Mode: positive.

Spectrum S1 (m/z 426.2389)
* 387.2550 57
* 377.0528 65
* 360.2644 51
* 270.2031 61
* 233.1631 201
* 229.1573 50 = C11H21N2O3+
* 211.1471 57
* 197.1318 64
* 159.0955 54
* 157.1297 53
* 142.0894 53
* 136.0764 90 = C8H10NO+
* 130.0873 81 = C6H12NO2+
* 121.0845 129
* 121.0647 55 = C8H9O+
* 120.0810 999 = C8H10N+
* 110.0723 81 = C5H8N3+
* 103.0547 50 = C8H7+
* 86.0968 417 = C5H12N+
Which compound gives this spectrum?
Likely formula C24H31N3O4 ([M+H]+, ion C24H32N3O4+). Estimated probability 0.96. RT = 251 s.
Chance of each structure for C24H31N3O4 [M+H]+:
  Phe-Leu-Phe, CC(C)CC(NC(=O)C(N)Cc1ccccc1)C(=O)NC(Cc1ccccc1)C(=O)O: 25%
  Leu-Phe-Phe, CC(C)CC(N)C(=O)NC(Cc1ccccc1)C(=O)NC(Cc1ccccc1)C(=O)O: 17%
  Phe-Ile-Phe, CCC(C)C(NC(=O)C(N)Cc1ccccc1)C(=O)NC(Cc1ccccc1)C(=O)O: 6%
  Phe-Phe-Leu, CC(C)CC(NC(=O)C(Cc1ccccc1)NC(=O)C(N)Cc1ccccc1)C(=O)O: 5%
  none of these: 47%

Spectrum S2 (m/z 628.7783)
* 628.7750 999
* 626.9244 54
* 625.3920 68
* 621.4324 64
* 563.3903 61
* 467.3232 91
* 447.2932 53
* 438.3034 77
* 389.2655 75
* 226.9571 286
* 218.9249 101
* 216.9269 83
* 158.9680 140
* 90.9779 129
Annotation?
Not annotated. RT = 653 s

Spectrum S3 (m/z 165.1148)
* 148.0872 89 = C8H10N3+ loss of NH3
* 125.0842 34
* 124.0887 731 = C6H10N3+ loss of C2H3N
* 108.0651 68
* 107.0608 999 = C6H7N2+ loss of C2H6N2
* 80.0491 31
* 66.0344 116 = C4H4N+ loss of C4H9N3
What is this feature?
Ion formula C8H13N4+; adduct and structure open. Estimated probability 1.00. RT = 732 s

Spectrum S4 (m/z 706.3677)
* 704.8660 65
* 703.3741 77
* 598.7693 62
* 574.2987 71
* 489.2664 76 = C31H37O5+
* 445.2555 128
* 399.2383 103 = C28H30FN+•
* 376.1860 79
* 342.2039 97 = C16H28N3O5+
* 301.1602 66
* 261.1629 133
* 247.1117 93
* 244.1333 87
* 234.1626 73
* 233.1655 484
* 233.1251 60
* 229.1224 106 = C15H17O2+
* 227.1017 63
* 218.1228 97
* 217.1193 999 = C9H17N2O4+
* 215.1402 121 = C10H19N2O3+
* 211.1466 89
* 201.1234 71 = C9H17N2O3+
* 199.1076 68 = C9H15N2O3+
* 197.1283 60 = C10H17N2O2+
* 187.1451 75 = C9H19N2O2+
* 185.1665 87 = C10H21N2O+
* 183.1491 107 = C10H19N2O+
* 147.1130 69 = C6H15N2O2+
* 136.0766 170
* 132.1006 70
* 129.1029 148 = C6H13N2O+
* 120.0811 443 = C8H10N+
* 104.0539 78
* 86.0970 273 = C5H12N+
* 70.0649 130 = C4H8N+
Annotation?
Ion C43H49FN3O5+; neutral C43H48FN3O5, RDBE 21; structure open. RT = 253 s

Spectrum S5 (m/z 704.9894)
* 704.9911 999 = precursor
* 681.9520 31
* 226.9577 200
* 215.1692 54
* 158.9679 96
* 158.1292 32
* 157.1275 185
* 115.0834 32
* 99.0819 58 = C6H11O+
* 87.0454 34 = C4H7O2+
What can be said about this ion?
Formula only (level 4): C18H20BrF3N2O19, [M+H]+. RT = 615 s

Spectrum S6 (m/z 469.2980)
* 469.2988 282 = precursor
* 451.2870 169 = C29H39O4+ loss of H2O
* 447.2431 292
* 423.2897 247 = C28H39O3+ loss of CH2O2
* 379.2981 150
* 378.2902 155
* 377.2860 397 = C27H37O+ loss of C2H4O4
* 259.1729 112
* 217.1609 175 = C15H21O+
* 211.1513 142
* 205.1599 312 = C14H21O+
* 199.1501 200 = C15H19+
* 191.1455 356
* 189.1675 118
* 187.1506 223
* 185.1339 168 = C14H17+
* 173.1342 373 = C13H17+
* 171.1198 184
* 163.1504 161
* 161.1344 298 = C12H17+
* 159.1187 289 = C12H15+
* 157.1050 131
* 149.0983 166
* 147.1183 139 = C11H15+
* 145.1024 138 = C11H13+
* 135.1183 243 = C10H15+
* 135.0823 221 = C9H11O+
* 133.1021 145 = C10H13+
* 124.0835 143
* 123.0815 999 = C8H11O+
* 121.1020 255 = C9H13+
* 119.0870 181 = C9H11+
* 111.0809 460 = C7H11O+
* 109.1011 136 = C8H13+
* 107.0863 180 = C8H11+
* 97.0640 126
What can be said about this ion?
Ion formula C29H41O5+; adduct and structure open. Estimated probability 0.99. RT = 345 s

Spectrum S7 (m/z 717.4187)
* 717.4175 71 = precursor
* 715.3364 22
* 492.2570 24
* 490.2759 43
* 489.2726 109
* 462.2761 32
* 461.2763 118
* 439.2550 31
* 377.2269 40
* 376.2251 99 = C20H30N3O4+
* 376.1931 59 = C24H26NO3+
* 360.1579 26
* 344.2094 23
* 343.2057 158
* 342.2034 700 = C16H28N3O5+
* 263.1051 22
* 245.1300 40
* 235.1085 42 = C12H15N2O3+
* 230.1581 150
* 229.1556 999 = C11H21N2O3+
* 228.1796 24
* 227.1760 237 = C12H23N2O2+
* 217.1291 35
* 211.1464 31
* 200.1831 27
* 199.1806 219 = C11H23N2O+
* 183.1493 28
* 120.0804 71 = C8H10N+
* 86.0968 158 = C5H12N+
* 70.0657 39
Which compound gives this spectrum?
Likely formula C36H56N6O9 ([M+H]+, ion C36H57N6O9+). Estimated probability 0.96. RT = 268 s

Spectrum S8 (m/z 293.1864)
* 277.0847 42
* 267.1037 195
* 249.0941 81
* 231.0746 39
* 225.0909 73
* 221.0960 41
* 183.0820 37
* 146.1170 87
* 121.0842 128
* 120.0816 999 = C8H10N+
* 107.0492 55 = C7H7O+
* 103.0550 89 = C8H7+
* 93.0700 44 = C7H9+
* 86.0977 110 = C5H12N+
Which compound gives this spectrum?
Likely formula C16H24N2O3 ([M+H]+, ion C16H25N2O3+). Estimated probability 0.99. RT = 238 s.
Chance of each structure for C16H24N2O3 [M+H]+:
  COC(=O)C(CC(C)C)NC(=O)C(N)Cc1ccccc1: 11%
  COC(=O)C(Cc1ccccc1)NC(=O)C(N)CC(C)C: 5%
  none of these: 84%

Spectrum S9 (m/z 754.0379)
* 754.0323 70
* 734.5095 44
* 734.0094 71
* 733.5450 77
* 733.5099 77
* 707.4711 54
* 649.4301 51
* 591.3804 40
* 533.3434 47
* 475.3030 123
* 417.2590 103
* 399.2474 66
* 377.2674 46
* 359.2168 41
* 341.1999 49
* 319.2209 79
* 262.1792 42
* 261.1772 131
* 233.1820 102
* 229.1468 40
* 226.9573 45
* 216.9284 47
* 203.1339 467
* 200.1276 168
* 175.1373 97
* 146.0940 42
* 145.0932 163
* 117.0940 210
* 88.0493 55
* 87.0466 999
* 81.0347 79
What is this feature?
Unknown. RT = 597 s

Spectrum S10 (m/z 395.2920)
* 395.2873 144
* 393.2246 139
* 378.2824 153
* 377.2821 999 = C22H37N2O3+ loss of H2O
* 360.2574 414 = C22H34NO3+ loss of H2O + NH3
* 359.2719 502 = C22H35N2O2+ loss of 2 H2O
* 331.2476 184
* 330.2432 789 = C21H32NO2+ loss of CH7NO2
* 273.1872 543
* 255.1773 219
* 245.1940 446
* 231.1738 141 = C16H23O+
* 227.1822 303
* 203.1085 202 = C13H15O2+
* 189.0924 134 = C12H13O2+
* 185.1338 160 = C14H17+
* 185.0978 166 = C13H13O+
* 175.1124 341 = C12H15O+
* 175.0768 482 = C11H11O2+
* 171.1179 168 = C13H15+
* 163.0765 447 = C10H11O2+
* 161.0964 158 = C11H13O+
* 157.1020 170 = C12H13+
* 151.0757 390 = C9H11O2+
* 149.0967 129 = C10H13O+
* 147.1192 138
* 147.0810 413 = C10H11O+
* 143.0877 213
* 135.0789 194
* 131.0864 293 = C10H11+
* 129.0702 159 = C10H9+
* 123.1179 199 = C9H15+
* 109.1019 194 = C8H13+
* 107.0486 168 = C7H7O+
* 81.0700 271 = C6H9+
* 70.0655 265 = C4H8N+
Annotation?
Best ion formula, uncertain: C22H39N2O4+. Estimated probability 0.78. RT = 301 s

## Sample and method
Sample origin: Mus musculus
Instrument: maXis
Preparation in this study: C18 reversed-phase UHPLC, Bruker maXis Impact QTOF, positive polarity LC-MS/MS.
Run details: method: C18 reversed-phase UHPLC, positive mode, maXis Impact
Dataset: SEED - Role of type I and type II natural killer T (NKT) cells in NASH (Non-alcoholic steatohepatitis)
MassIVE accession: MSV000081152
